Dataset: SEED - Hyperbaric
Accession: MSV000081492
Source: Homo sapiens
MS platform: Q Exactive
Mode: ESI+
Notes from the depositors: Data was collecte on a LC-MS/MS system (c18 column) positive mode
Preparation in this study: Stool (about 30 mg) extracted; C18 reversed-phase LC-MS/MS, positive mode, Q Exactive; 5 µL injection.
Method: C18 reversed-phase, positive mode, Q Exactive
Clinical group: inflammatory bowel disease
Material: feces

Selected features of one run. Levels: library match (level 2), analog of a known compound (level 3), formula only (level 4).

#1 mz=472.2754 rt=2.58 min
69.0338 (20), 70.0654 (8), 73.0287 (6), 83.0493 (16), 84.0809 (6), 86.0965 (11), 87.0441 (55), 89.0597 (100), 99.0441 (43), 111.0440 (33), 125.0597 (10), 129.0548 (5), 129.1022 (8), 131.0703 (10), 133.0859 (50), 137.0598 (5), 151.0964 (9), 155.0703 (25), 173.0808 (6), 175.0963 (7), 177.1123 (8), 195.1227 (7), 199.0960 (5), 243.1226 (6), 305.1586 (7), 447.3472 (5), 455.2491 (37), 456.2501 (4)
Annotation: Assigned ions: 133.0859 C6H13O3+, 99.0441 C5H7O2+, 89.0597 C4H9O2+, 87.0441 C4H7O2+. Ion C20H42NO11+, likely [M+NH4]+ of C20H38O11; structure open. Estimated probability 0.97.
Candidates for C20H38O11 [M+NH4]+, with the chance of each: 0.12 OCCOCCOCCOCCOC1COC2C(OCCOCCOCCO)COC12 (in silico) | 0.03 OCCOCCOCCOCCOC=COC=COCCOCCOCCOCCO (in silico) | 0.85 other

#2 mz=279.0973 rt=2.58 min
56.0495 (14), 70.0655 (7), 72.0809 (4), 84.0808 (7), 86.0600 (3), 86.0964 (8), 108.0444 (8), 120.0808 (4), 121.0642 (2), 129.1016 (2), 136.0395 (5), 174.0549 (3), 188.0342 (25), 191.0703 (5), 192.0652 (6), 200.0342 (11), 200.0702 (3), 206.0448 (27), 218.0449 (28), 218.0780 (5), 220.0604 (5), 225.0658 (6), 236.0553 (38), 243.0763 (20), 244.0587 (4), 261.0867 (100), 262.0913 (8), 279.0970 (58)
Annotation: Assigned ions: 261.0867 C13H13N2O4+, 243.0763 C13H11N2O3+, 236.0553 C11H10NO5+, 218.0449 C11H8NO4+, 206.0448 C10H8NO4+, 188.0342 C10H6NO3+. Ion C13H15N2O5+, likely [M+H]+ of C13H14N2O5; structure open. Estimated probability 0.83.

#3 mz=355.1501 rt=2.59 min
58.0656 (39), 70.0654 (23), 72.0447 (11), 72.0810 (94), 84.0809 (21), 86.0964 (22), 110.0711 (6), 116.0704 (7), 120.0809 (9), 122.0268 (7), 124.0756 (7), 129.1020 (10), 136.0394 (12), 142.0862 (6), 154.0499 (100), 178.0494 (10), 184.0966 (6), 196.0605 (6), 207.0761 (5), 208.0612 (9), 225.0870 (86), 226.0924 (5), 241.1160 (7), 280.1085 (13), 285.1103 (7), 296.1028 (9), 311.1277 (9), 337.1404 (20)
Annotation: Assigned ions: 225.0870 C10H13N2O4+, 154.0499 C7H8NO3+, 86.0964 C5H12N+, 72.0810 C4H10N+, 70.0654 C4H8N+, 58.0656 C3H8N+. Ion C16H23N2O7+, likely [M+H]+ of C16H22N2O7; structure open. Estimated probability 0.93.

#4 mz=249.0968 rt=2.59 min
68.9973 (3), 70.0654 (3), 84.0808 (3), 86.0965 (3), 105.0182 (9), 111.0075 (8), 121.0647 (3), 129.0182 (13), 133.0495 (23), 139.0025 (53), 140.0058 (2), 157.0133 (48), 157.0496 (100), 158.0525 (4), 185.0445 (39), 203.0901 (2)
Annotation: Assigned ions: 185.0445 C8H9O5+, 157.0496 C7H9O4+. Ion C10H17O7+, likely [M+H]+ of C10H16O7; structure open. Class: Carboxylic acids and derivatives. Estimated probability 1.00.
Candidates for C10H16O7 [M+H]+, with the chance of each: 0.30 5-ethoxy-3-ethoxycarbonyl-3-hydroxy-5-oxopentanoic acid, CCOC(=O)CC(O)(CC(=O)O)C(=O)OCC | 0.29 CCOC(=O)CC(O)(CC(=O)OCC)C(=O)O | 0.05 2-ethoxy-2-(2-ethoxy-2-oxoethyl)butanedioic acid, CCOC(=O)CC(CC(=O)O)(OCC)C(=O)O | 0.36 other

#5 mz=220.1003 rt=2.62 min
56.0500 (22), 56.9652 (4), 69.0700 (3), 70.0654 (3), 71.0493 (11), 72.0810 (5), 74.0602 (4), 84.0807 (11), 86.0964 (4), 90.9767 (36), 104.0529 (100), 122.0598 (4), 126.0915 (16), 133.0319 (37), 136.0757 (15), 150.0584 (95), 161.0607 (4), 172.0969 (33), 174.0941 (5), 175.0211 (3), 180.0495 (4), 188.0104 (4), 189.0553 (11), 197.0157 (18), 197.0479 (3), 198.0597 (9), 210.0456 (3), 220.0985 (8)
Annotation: Fragment formulas: 150.0584 C5H12NO2S+, 104.0529 C4H10NS+. [M+H]+ of C9H17NO3S. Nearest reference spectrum Met-C4:0, CCCC(=O)NC(CCSC)C(=O)O; the fit is partial, so an isomer is as likely.

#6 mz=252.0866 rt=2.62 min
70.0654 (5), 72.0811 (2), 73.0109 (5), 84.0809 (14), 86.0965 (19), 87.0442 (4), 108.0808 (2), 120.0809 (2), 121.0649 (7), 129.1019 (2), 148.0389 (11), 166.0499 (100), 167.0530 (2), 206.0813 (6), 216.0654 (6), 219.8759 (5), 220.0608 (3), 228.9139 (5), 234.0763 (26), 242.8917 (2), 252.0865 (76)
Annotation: Fragments: 234.0763 C12H12NO4+, 166.0499 C8H8NO3+, 148.0389 C8H6NO2+, 84.0809 C5H10N+. Ion C12H14NO5+, likely [M+H]+ of C12H13NO5; structure open. Estimated probability 0.82.

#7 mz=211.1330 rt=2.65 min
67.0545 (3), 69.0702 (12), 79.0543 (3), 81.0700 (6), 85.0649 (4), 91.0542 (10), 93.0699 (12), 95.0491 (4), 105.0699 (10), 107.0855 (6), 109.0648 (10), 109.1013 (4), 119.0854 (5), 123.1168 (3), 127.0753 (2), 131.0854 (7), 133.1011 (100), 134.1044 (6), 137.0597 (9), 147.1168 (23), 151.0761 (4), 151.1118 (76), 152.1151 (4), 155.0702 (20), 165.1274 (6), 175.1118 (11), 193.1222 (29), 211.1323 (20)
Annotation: Jasmonic acid, C12H18O3, [M+H]+, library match (level 2). SMILES CCC=CCC1C(=O)CCC1CC(=O)O. Class: Lipids and lipid-like molecules > Fatty Acyls.

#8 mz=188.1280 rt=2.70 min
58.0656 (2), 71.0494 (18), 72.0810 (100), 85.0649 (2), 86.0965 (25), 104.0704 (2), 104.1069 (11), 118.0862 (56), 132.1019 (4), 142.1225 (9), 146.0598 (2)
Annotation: Peaks explained: 118.0862 C5H12NO2+, 72.0810 C4H10N+. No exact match. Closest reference: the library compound, CCCC(NC(=O)CC)C(=O)O ([M+H]+ 174.1125), shifted by +14.0157 (+CH2). So [M+H]+ of C9H17NO3. Most simply one more CH2 (methylated form or homolog), position undetermined. The link is tentative.

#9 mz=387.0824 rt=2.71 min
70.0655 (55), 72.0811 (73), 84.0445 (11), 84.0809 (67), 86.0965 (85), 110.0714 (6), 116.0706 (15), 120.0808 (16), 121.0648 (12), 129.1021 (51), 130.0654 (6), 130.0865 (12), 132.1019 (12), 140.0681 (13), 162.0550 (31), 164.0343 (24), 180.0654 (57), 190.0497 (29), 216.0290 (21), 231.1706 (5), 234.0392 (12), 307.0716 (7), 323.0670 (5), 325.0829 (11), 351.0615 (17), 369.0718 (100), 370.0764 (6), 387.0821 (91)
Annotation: Tentative composition C18H15N2O8+. Estimated probability 0.77.

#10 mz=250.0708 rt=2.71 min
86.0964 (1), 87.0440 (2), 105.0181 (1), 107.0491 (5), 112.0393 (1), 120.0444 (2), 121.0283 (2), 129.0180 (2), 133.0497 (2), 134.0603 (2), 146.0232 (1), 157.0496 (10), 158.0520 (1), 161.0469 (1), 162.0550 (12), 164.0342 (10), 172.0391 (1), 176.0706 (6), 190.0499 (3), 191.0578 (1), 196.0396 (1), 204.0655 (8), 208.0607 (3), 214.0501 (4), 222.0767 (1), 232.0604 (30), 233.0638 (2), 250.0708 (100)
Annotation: Fragment formulas: 232.0604 C12H10NO4+, 162.0550 C9H8NO2+. Ion C12H12NO5+, likely [M+H]+ of C12H11NO5; structure open. Estimated probability 0.86.

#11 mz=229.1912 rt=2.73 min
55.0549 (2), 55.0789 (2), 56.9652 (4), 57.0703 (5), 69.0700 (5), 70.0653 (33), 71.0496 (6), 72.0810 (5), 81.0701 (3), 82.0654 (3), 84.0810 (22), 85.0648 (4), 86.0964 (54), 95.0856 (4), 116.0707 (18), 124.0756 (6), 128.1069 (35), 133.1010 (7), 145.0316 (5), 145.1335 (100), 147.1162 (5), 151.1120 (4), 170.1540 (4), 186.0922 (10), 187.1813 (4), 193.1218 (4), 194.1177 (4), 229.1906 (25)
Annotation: Ion C12H25N2O2+, likely [M+H]+ of C12H24N2O2; structure open. Class: Carboximidic acids and derivatives. Estimated probability 0.96.
Candidates for C12H24N2O2 [M+H]+, with the chance of each: 0.07 CCCCC(=O)NCCCCCNC(C)=O (in silico) | 0.05 CC(=O)NCCCCCNC(=O)CC(C)C (in silico) | 0.88 other

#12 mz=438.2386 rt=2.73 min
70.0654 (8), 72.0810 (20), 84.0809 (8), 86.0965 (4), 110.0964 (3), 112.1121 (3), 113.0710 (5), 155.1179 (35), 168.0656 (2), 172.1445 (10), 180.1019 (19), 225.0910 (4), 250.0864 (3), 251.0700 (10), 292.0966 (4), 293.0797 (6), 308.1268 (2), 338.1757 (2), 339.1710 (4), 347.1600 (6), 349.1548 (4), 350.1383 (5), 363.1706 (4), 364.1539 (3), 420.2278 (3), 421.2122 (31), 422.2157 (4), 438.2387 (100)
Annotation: Losses: H3N (ammonia) to 421.2122. Level 3: C25H31N3O4 | [M+H]+ | Lunarine or isomer | O=C1CCC23C=CC(O)=NCCCCNCCCN=C(O)C=Cc4ccc(c2c4)OC3C1. Compound class: Coumarans.

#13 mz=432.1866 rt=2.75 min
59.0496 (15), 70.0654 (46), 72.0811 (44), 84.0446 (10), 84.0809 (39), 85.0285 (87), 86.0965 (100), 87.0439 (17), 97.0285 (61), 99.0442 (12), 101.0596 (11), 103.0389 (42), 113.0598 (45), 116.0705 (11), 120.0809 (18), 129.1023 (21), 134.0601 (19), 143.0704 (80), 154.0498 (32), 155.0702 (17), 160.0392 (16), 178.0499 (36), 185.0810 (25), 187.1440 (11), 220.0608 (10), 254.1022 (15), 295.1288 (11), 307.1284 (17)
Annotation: Peaks explained: 143.0704 C7H11O3+, 113.0598 C6H9O2+, 97.0285 C5H5O2+, 86.0965 C5H12N+, 85.0285 C4H5O2+, 70.0654 C4H8N+. Tentative composition C19H30NO10+. Estimated probability 0.70.

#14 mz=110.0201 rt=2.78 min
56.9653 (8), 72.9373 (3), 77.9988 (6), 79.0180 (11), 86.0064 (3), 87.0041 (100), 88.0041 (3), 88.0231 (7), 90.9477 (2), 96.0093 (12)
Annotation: Unassigned.

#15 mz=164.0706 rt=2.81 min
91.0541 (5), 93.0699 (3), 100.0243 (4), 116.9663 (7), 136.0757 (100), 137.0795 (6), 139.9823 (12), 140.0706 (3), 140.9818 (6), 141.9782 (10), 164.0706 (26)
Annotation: The ion is C9H10NO2+. Another ion of the same compound would help confirm this. Estimated probability 0.98.

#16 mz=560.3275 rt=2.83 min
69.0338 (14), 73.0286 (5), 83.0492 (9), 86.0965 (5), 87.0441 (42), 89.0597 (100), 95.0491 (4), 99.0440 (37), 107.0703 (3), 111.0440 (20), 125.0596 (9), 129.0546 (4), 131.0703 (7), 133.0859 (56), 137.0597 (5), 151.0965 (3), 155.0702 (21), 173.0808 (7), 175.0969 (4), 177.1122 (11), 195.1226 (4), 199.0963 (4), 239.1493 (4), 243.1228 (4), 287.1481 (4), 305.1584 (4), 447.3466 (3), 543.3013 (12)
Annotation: Ion C24H50NO13+, likely [M+NH4]+ of C24H46O13; structure open. Estimated probability 0.98.

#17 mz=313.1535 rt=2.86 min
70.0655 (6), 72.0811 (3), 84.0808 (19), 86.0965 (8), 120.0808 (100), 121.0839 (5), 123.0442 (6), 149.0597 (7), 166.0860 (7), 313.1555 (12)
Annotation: Main product ions: 166.0860 C9H12NO2+, 149.0597 C9H9O2+, 123.0442 C7H7O2+, 120.0808 C8H10N+, 86.0965 C5H12N+, 84.0808 C5H10N+. [M+H]+ of C18H20N2O3: Phe-Phe, NC(Cc1ccccc1)C(=O)NC(Cc1ccccc1)C(=O)O, or an isomer much like it. Estimated probability 0.91.
Candidates for C18H20N2O3 [M+H]+, with the chance of each: 0.91 Phe-Phe, NC(Cc1ccccc1)C(=O)NC(Cc1ccccc1)C(=O)O | 0.09 other

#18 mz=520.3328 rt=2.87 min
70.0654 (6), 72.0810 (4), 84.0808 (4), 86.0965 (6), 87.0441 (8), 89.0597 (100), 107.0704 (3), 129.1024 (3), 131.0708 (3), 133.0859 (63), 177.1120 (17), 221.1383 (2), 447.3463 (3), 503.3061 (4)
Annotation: Peaks explained: 177.1120 C8H17O4+, 133.0859 C6H13O3+, 89.0597 C4H9O2+. The ion is C22H50NO12+. Class: Organooxygen compounds. Estimated probability 0.98.

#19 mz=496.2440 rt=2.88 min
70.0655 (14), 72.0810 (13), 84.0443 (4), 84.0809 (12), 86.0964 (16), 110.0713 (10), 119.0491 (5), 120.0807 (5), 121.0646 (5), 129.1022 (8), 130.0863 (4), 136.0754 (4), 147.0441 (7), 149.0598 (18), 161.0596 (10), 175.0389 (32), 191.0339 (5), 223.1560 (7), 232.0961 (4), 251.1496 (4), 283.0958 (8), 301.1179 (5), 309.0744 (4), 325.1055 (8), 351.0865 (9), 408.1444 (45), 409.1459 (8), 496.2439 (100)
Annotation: Assigned ions: 408.1444 C23H22NO6+, 175.0389 C10H7O3+. Ion C27H34N3O6+, likely [M+H]+ of C27H33N3O6; structure open. Estimated probability 0.92.
Candidates for C27H33N3O6 [M+H]+, with the chance of each: 0.09 COc1c2ccc(c1OC)Oc1cc(ccc1O)C=CC(=O)NCCCNCCCCNC(=O)C=C2 | 0.06 COc1ccc2cc1Oc1cc(cc(OC)c1O)C=CC(=O)NCCCCNCCCNC(=O)C=C2 | 0.04 COc1cc2ccc1Oc1cc(cc(OC)c1O)C=CC(=O)NCCCCNCCCNC(=O)C=C2 (in silico) | 0.03 COc1cc2ccc1Oc1cc(cc(OC)c1O)C=CC(=O)NCCCNCCCCNC(=O)C=C2 (in silico) | 0.78 other

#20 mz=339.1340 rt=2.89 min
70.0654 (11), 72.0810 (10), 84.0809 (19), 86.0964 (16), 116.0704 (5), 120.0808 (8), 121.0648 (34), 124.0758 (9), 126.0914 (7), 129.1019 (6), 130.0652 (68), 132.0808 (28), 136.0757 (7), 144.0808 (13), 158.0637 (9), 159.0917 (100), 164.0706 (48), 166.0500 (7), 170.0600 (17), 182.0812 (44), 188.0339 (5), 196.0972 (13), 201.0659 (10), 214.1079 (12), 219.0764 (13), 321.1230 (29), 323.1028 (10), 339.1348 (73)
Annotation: Fragments: 159.0917 C10H11N2+, 130.0652 C9H8N+. Ion C19H19N2O4+, likely [M+H]+ of C19H18N2O4; structure open. Estimated probability 0.84.

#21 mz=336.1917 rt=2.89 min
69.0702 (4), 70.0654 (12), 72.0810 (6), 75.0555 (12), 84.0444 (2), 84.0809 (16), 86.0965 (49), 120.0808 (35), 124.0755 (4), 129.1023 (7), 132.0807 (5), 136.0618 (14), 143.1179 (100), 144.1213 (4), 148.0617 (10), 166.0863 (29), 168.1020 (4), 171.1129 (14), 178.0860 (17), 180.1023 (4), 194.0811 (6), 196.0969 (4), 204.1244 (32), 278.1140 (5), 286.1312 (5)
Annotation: Peaks explained: 166.0863 C9H12NO2+, 143.1179 C7H15N2O+, 120.0808 C8H10N+, 86.0965 C5H12N+. Ion C17H26N3O4+, likely [M+H]+ of C17H25N3O4; structure open. Estimated probability 0.96.
Candidates for C17H25N3O4 [M+H]+, with the chance of each: 0.49 Gly-Ile-Phe, CCC(C)C(NC(=O)CN)C(=O)NC(Cc1ccccc1)C(=O)O | 0.25 Gly-Leu-Phe, CC(C)CC(NC(=O)CN)C(=O)NC(Cc1ccccc1)C(=O)O | 0.26 other

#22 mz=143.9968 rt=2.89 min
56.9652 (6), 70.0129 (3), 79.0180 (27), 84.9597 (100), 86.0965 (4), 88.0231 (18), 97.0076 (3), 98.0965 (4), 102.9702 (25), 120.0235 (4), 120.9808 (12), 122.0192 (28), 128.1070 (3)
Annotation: No confident match or formula.
